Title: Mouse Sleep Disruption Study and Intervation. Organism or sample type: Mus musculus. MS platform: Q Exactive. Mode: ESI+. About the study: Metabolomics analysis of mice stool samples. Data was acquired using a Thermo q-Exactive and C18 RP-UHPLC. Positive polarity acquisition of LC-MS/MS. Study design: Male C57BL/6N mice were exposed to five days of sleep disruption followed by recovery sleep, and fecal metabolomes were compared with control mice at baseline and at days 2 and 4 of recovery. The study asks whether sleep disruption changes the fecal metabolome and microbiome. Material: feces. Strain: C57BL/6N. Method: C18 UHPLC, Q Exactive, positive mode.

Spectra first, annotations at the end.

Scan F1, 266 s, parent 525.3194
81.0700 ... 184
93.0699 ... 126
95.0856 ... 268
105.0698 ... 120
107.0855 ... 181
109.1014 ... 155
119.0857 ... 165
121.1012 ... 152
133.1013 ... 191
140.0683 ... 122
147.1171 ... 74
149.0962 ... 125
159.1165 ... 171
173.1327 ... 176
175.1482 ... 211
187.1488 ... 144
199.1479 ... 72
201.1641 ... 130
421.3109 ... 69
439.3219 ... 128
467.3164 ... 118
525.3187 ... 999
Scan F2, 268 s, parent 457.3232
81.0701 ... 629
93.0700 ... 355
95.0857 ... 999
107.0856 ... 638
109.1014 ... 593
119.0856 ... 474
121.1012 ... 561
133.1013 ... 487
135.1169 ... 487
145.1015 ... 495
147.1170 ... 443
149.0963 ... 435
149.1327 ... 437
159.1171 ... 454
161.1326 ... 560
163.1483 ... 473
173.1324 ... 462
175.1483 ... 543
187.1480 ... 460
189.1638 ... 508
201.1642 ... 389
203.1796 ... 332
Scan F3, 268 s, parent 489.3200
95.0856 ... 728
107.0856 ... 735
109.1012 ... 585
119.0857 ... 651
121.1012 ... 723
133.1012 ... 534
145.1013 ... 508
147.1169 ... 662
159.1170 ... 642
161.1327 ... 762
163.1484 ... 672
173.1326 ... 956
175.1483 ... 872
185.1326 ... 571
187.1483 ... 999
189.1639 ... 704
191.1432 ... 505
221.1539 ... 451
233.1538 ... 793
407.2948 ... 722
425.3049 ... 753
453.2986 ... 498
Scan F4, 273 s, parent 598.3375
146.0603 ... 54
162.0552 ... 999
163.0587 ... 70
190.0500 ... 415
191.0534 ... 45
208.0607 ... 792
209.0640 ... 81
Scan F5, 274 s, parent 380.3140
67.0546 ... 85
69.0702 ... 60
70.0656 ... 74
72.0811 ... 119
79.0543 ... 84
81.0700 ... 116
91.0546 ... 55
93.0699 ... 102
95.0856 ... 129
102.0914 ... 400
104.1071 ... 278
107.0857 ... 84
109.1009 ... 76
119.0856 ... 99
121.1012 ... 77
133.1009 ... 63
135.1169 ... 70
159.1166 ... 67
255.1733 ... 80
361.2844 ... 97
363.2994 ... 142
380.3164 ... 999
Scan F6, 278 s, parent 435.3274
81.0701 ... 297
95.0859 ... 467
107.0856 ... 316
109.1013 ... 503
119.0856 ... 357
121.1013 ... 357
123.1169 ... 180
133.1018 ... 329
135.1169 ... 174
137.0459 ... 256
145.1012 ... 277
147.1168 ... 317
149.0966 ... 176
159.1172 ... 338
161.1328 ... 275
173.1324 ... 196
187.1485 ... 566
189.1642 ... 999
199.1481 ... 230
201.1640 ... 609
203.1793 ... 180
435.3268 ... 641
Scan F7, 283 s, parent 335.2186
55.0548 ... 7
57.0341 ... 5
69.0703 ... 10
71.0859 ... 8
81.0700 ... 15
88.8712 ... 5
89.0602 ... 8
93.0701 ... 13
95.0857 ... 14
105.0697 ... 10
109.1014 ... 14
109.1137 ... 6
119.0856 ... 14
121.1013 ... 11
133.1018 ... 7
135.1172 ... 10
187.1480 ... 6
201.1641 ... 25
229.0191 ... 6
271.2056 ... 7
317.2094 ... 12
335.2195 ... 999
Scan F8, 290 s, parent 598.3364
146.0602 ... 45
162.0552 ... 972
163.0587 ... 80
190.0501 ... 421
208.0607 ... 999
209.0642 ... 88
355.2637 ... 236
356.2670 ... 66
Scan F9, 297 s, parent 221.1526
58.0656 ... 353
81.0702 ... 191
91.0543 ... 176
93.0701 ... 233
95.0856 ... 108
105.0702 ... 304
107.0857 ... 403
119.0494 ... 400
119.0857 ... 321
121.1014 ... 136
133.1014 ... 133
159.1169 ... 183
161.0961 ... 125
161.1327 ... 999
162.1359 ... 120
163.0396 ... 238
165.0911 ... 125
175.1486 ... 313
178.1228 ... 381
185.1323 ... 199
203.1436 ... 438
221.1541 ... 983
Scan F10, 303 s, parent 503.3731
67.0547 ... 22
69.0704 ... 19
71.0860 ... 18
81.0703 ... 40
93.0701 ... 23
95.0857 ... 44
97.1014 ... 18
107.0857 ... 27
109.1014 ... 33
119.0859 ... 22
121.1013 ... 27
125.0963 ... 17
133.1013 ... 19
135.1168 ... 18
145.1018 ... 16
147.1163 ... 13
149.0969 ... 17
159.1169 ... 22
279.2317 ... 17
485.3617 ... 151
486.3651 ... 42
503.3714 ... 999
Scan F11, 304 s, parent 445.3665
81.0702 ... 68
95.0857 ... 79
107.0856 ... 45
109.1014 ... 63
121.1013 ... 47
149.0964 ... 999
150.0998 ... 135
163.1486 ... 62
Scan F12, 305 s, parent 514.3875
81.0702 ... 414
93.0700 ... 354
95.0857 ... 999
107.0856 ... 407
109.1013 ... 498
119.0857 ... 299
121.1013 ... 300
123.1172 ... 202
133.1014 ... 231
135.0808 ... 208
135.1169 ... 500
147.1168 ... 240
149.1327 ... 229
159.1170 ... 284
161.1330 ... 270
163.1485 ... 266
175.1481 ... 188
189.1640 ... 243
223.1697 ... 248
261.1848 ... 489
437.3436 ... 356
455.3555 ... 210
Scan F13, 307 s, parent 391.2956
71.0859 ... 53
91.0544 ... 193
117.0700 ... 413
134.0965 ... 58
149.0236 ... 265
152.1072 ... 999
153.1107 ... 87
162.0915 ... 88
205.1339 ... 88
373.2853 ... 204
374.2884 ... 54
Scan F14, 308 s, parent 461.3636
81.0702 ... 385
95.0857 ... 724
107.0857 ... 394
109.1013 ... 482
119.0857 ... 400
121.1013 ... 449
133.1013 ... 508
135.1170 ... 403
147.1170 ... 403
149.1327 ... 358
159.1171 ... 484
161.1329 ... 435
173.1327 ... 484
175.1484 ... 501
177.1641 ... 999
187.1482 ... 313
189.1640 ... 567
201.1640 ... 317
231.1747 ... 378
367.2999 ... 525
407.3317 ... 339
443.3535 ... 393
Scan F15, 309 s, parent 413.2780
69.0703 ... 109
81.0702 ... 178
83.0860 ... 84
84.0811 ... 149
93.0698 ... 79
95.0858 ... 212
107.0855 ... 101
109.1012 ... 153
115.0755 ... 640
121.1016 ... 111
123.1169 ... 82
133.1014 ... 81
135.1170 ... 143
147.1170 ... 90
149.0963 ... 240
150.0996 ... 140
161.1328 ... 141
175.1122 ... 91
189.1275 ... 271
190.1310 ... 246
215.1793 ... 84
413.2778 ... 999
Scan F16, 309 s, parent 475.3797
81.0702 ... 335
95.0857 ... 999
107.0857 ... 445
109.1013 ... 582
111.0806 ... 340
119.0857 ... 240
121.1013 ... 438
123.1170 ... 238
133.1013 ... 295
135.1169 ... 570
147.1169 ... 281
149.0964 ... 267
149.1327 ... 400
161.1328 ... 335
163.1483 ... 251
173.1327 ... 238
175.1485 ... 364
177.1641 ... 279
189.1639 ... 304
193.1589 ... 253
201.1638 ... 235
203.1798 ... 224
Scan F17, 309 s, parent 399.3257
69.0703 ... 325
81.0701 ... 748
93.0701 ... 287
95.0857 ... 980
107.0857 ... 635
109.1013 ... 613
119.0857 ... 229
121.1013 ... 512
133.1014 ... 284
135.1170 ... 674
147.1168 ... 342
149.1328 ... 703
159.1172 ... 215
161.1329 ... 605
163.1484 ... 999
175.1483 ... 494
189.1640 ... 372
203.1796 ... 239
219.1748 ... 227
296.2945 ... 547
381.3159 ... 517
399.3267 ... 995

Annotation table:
F1 (525.3194): Likely formula C30H46O6 ([M+Na]+, ion C30H46NaO6+).
Annotated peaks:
m/z 525.3187 precursor
m/z 467.3164 C30H43O4+ (H3NaO2 lost)
m/z 439.3219 C29H43O3+ (CH3NaO3 lost)
m/z 421.3109 C29H41O2+
m/z 201.1641 C15H21+
m/z 199.1479 C15H19+
m/z 187.1488 C14H19+
m/z 175.1482 C13H19+
m/z 173.1327 C13H17+
m/z 159.1165 C12H15+
m/z 149.0962 C10H13O+
m/z 147.1171 C11H15+
m/z 133.1013 C10H13+
m/z 119.0857 C9H11+
m/z 109.1014 C8H13+
m/z 107.0855 C8H11+
m/z 105.0698 C8H9+
m/z 95.0856 C7H11+
m/z 93.0699 C7H9+
m/z 81.0700 C6H9+
Structure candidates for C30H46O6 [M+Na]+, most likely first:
Medicagenic acid, CC1(C)CCC2(C(=O)O)CCC3(C)C(=CCC4C5(C)CC(O)C(O)C(C)(C(=O)O)C5CCC43C)C2C1 (0.08)
CC1(C(=O)O)CCC2(C)CCC3(C)C(=CC(=O)C4C(C)(CCC(=O)O)C(C(C)(C)O)CCC43C)C2C1 (0.04)
not listed (0.88)
F2 (457.3232): Level 4: C31H40N2O | [M+H]+.
Annotated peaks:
m/z 203.1796 C15H23+
m/z 201.1642 C15H21+
m/z 189.1638 C14H21+
m/z 187.1480 C14H19+
m/z 175.1483 C13H19+
m/z 173.1324 C13H17+
m/z 163.1483 C12H19+
m/z 161.1326 C12H17+
m/z 159.1171 C12H15+
m/z 149.1327 C11H17+
m/z 149.0963 C10H13O+
m/z 147.1170 C11H15+
m/z 145.1015 C11H13+
m/z 135.1169 C10H15+
m/z 133.1013 C10H13+
m/z 119.0856 C9H11+
m/z 109.1014 C8H13+
m/z 107.0856 C8H11+
m/z 95.0857 C7H11+
m/z 93.0700 C7H9+
m/z 81.0701 C6H9+
F3 (489.3200): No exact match. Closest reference: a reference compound, CC1CCC2(C(=O)O)CCC3(C)C(=CCC4C5(C)C(O)C(O)C(O)C(C)(C)C5CCC43C)C2C1(C)O ([M+H]+ 505.3524), shifted by -16.0313 (-CH4). That gives C29H44O6 ([M+H]+). The scaffold is a hypothesis.
Annotated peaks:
m/z 453.2986 C29H41O4+ (2 H2O lost)
m/z 425.3049 C28H41O3+ (CH2O2 + H2O lost)
m/z 407.2948 C28H39O2+ (CH6O4 lost)
m/z 191.1432 C13H19O+
m/z 189.1639 C14H21+
m/z 187.1483 C14H19+
m/z 185.1326 C14H17+
m/z 175.1483 C13H19+
m/z 173.1326 C13H17+
m/z 163.1484 C12H19+
m/z 161.1327 C12H17+
m/z 159.1170 C12H15+
m/z 147.1169 C11H15+
m/z 145.1013 C11H13+
m/z 133.1012 C10H13+
m/z 119.0857 C9H11+
m/z 107.0856 C8H11+
m/z 95.0856 C7H11+
F4 (598.3375): No confident match or formula.
F5 (380.3140): Composition C23H42NO3+; not identified further.
Annotated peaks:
m/z 380.3164 precursor
m/z 159.1166 C12H15+
m/z 135.1169 C10H15+
m/z 133.1009 C10H13+
m/z 119.0856 C9H11+
m/z 109.1009 C8H13+
m/z 107.0857 C8H11+
m/z 104.1071 C5H14NO+
m/z 102.0914 C5H12NO+
m/z 95.0856 C7H11+
m/z 93.0699 C7H9+
m/z 91.0546 C7H7+
m/z 81.0700 C6H9+
m/z 79.0543 C6H7+
m/z 72.0811 C4H10N+
m/z 70.0656 C4H8N+
m/z 69.0702 C5H9+
m/z 67.0546 C5H7+
F6 (435.3274): Composition C30H43O2+; not identified further.
Annotated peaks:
m/z 435.3268 precursor
m/z 203.1793 C15H23+
m/z 201.1640 C15H21+
m/z 199.1481 C15H19+
m/z 189.1642 C14H21+
m/z 187.1485 C14H19+
m/z 173.1324 C13H17+
m/z 161.1328 C12H17+
m/z 159.1172 C12H15+
m/z 149.0966 C10H13O+
m/z 147.1168 C11H15+
m/z 145.1012 C11H13+
m/z 135.1169 C10H15+
m/z 133.1018 C10H13+
m/z 123.1169 C9H15+
m/z 119.0856 C9H11+
m/z 109.1013 C8H13+
m/z 107.0856 C8H11+
m/z 95.0859 C7H11+
m/z 81.0701 C6H9+
F7 (335.2186): Composition C18H32NaO4+; not identified further. This ion alone may not settle the call.
Annotated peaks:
m/z 335.2195 precursor
m/z 317.2094 C18H30NaO3+ (H2O lost)
m/z 201.1641 C15H21+
m/z 135.1172 C10H15+
m/z 133.1018 C10H13+
m/z 119.0856 C9H11+
m/z 109.1014 C8H13+
m/z 105.0697 C8H9+
m/z 95.0857 C7H11+
m/z 93.0701 C7H9+
m/z 81.0700 C6H9+
m/z 71.0859 C5H11+
m/z 69.0703 C5H9+
m/z 57.0341 C3H5O+
m/z 55.0548 C4H7+
F8 (598.3364): No annotation.
F9 (221.1526): Composition C14H21O2+; not identified further.
Annotated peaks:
m/z 221.1541 precursor
m/z 203.1436 C14H19O+ (H2O lost)
m/z 185.1323 C14H17+ (2 H2O lost)
m/z 175.1486 C13H19+ (CH2O2 lost)
m/z 165.0911 C10H13O2+ (C4H8 lost)
m/z 161.1327 C12H17+ (C2H4O2 lost)
m/z 161.0961 C11H13O+ (C3H8O lost)
m/z 159.1169 C12H15+ (C2H6O2 lost)
m/z 133.1014 C10H13+ (C4H8O2 lost)
m/z 119.0857 C9H11+
m/z 119.0494 C8H7O+
m/z 107.0857 C8H11+
m/z 105.0702 C8H9+
m/z 95.0856 C7H11+
m/z 93.0701 C7H9+
m/z 91.0543 C7H7+
m/z 81.0702 C6H9+
F10 (503.3731): Composition C29H52NaO5+; not identified further.
Annotated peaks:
m/z 503.3714 precursor
m/z 485.3617 C29H50NaO4+ (H2O lost)
m/z 279.2317 C18H31O2+
m/z 159.1169 C12H15+
m/z 149.0969 C10H13O+
m/z 147.1163 C11H15+
m/z 145.1018 C11H13+
m/z 135.1168 C10H15+
m/z 133.1013 C10H13+
m/z 125.0963 C8H13O+
m/z 119.0859 C9H11+
m/z 109.1014 C8H13+
m/z 107.0857 C8H11+
m/z 97.1014 C7H13+
m/z 95.0857 C7H11+
m/z 93.0701 C7H9+
m/z 81.0703 C6H9+
m/z 71.0860 C5H11+
m/z 69.0704 C5H9+
m/z 67.0547 C5H7+
F11 (445.3665): Composition C29H49O3+; not identified further. This ion alone may not settle the call.
Annotated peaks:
m/z 163.1486 C12H19+
m/z 149.0964 C10H13O+
m/z 109.1014 C8H13+
m/z 107.0856 C8H11+
m/z 95.0857 C7H11+
m/z 81.0702 C6H9+
F12 (514.3875): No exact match. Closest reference: 2a-Acetoxy-3,22-stictandione, CC(=O)OC1CC2(C)C(CCC3(C)C2CCC2C4(C)CCC(C)(C)C(=O)C4CCC23C)C(C)(C)C1=O ([M+NH4]+ 516.4047), shifted by -2.0157 (-H2). Formula C32H48O4, [M+NH4]+. The link is tentative.
Annotated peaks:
m/z 437.3436 C30H45O2+ (C2H7NO2 lost)
m/z 189.1640 C14H21+
m/z 175.1481 C13H19+
m/z 163.1485 C12H19+
m/z 161.1330 C12H17+
m/z 159.1170 C12H15+
m/z 149.1327 C11H17+
m/z 147.1168 C11H15+
m/z 135.1169 C10H15+
m/z 133.1014 C10H13+
m/z 123.1172 C9H15+
m/z 119.0857 C9H11+
m/z 109.1013 C8H13+
m/z 107.0856 C8H11+
m/z 95.0857 C7H11+
m/z 93.0700 C7H9+
m/z 81.0702 C6H9+
F13 (391.2956): Composition C23H39N2O3+; not identified further.
Annotated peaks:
m/z 373.2853 C23H37N2O2+ (H2O lost)
m/z 205.1339 C12H17N2O+
m/z 162.0915 C10H12NO+
m/z 152.1072 C9H14NO+
m/z 149.0236 C8H5O3+
m/z 134.0965 C9H12N+
m/z 117.0700 C9H9+
m/z 91.0544 C7H7+
m/z 71.0859 C5H11+
F14 (461.3636): Likely formula C29H48O4 ([M+H]+, ion C29H49O4+).
Annotated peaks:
m/z 443.3535 C29H47O3+ (H2O lost)
m/z 407.3317 C29H43O+ (3 H2O lost)
m/z 367.2999 C26H39O+ (C3H10O3 lost)
m/z 231.1747 C16H23O+
m/z 201.1640 C15H21+
m/z 189.1640 C14H21+
m/z 187.1482 C14H19+
m/z 177.1641 C13H21+
m/z 175.1484 C13H19+
m/z 173.1327 C13H17+
m/z 161.1329 C12H17+
m/z 159.1171 C12H15+
m/z 149.1327 C11H17+
m/z 147.1170 C11H15+
m/z 135.1170 C10H15+
m/z 133.1013 C10H13+
m/z 119.0857 C9H11+
m/z 109.1013 C8H13+
m/z 107.0857 C8H11+
m/z 95.0857 C7H11+
m/z 81.0702 C6H9+
F15 (413.2780): Likely formula C23H38N2O3 ([M+Na]+, ion C23H38N2NaO3+). This ion alone may not settle the call.
Annotated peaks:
m/z 413.2778 precursor
m/z 215.1793 C16H23+
m/z 189.1275 C13H17O+
m/z 175.1122 C12H15O+
m/z 161.1328 C12H17+
m/z 149.0963 C10H13O+
m/z 147.1170 C11H15+
m/z 135.1170 C10H15+
m/z 133.1014 C10H13+
m/z 123.1169 C9H15+
m/z 115.0755 C6H11O2+
m/z 109.1012 C8H13+
m/z 107.0855 C8H11+
m/z 95.0858 C7H11+
m/z 93.0698 C7H9+
m/z 84.0811 C5H10N+
m/z 83.0860 C6H11+
m/z 81.0702 C6H9+
m/z 69.0703 C5H9+
F16 (475.3797): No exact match. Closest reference: Soyaspongenol C, CC1(C)C=CC2(C)CCC3(C)C(=CCC4C5(C)CCC(O)C(C)(CO)C5CCC43C)C2C1 ([M+H]+ 441.3727), shifted by +34.0055 (+H2O2). Formula C30H50O4, [M+H]+. Suggests two hydroxyls across a double bond. The link is tentative.
Annotated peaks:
m/z 203.1798 C15H23+
m/z 201.1638 C15H21+
m/z 189.1639 C14H21+
m/z 177.1641 C13H21+
m/z 175.1485 C13H19+
m/z 173.1327 C13H17+
m/z 163.1483 C12H19+
m/z 161.1328 C12H17+
m/z 149.1327 C11H17+
m/z 147.1169 C11H15+
m/z 135.1169 C10H15+
m/z 133.1013 C10H13+
m/z 123.1170 C9H15+
m/z 119.0857 C9H11+
m/z 111.0806 C7H11O+
m/z 109.1013 C8H13+
m/z 107.0857 C8H11+
m/z 95.0857 C7H11+
m/z 81.0702 C6H9+
F17 (399.3257): Composition C27H43O2+; not identified further.
Annotated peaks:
m/z 399.3267 precursor
m/z 381.3159 C27H41O+ (H2O lost)
m/z 219.1748 C15H23O+
m/z 203.1796 C15H23+
m/z 189.1640 C14H21+
m/z 175.1483 C13H19+
m/z 163.1484 C12H19+
m/z 161.1329 C12H17+
m/z 159.1172 C12H15+
m/z 149.1328 C11H17+
m/z 147.1168 C11H15+
m/z 135.1170 C10H15+
m/z 133.1014 C10H13+
m/z 119.0857 C9H11+
m/z 109.1013 C8H13+
m/z 107.0857 C8H11+
m/z 95.0857 C7H11+
m/z 93.0701 C7H9+
m/z 81.0701 C6H9+
m/z 69.0703 C5H9+
